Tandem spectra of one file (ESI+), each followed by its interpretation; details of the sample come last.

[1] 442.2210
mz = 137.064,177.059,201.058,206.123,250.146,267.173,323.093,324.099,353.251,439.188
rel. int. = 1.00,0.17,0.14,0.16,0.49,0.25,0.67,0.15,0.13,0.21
label = -,-,-,C7H14F2N5+,-,-,-,-,C17H30FN6O+,-
Interpretation: C19H30F2N7OS+ fits the precursor and fragments; [M+H]+ of C19H29F2N7OS. Structure not assigned. tR 4.6 min.

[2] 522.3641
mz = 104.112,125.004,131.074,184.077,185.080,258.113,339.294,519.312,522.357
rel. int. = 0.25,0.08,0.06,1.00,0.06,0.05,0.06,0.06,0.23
label = -,-,-,C12H10NO+,-,-,-,-,C26H53NO7P+ precursor
Interpretation: Composition C26H53NO7P+; not identified further. tR 6.9 min.

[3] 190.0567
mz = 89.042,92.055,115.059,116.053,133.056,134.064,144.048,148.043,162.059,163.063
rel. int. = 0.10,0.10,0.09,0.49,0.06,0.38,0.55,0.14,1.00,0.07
label = C4H9S+,C3H10NS+,C6H11S+,C5H10NS+,-,C5H12NOS+,C6H10NOS+,C5H10NO2S+,C6H12NO2S+,-
Interpretation: Ion C7H12NO3S+, likely [M+H]+ of C7H11NO3S; structure open. tR 2.8 min.
Chance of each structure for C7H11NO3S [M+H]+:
- CC(NC1CCSC1=O)C(=O)O: 0.13
- not listed: 0.87

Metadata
Organism or sample type: Mus musculus
MS platform: impact
Preparation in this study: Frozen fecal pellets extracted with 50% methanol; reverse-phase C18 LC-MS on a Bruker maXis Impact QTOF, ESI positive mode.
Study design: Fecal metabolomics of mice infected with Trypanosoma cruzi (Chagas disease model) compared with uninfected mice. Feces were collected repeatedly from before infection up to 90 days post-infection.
Method: LC-MS C18 positive ESI, maXis Impact
Latitude and longitude as deposited: 32.84 N, 117.26 W
Extract: 50% methanol
Treatment: uninfected control
Time: day 0 post-infection
Health: healthy
Infection phase: pre
Material: feces
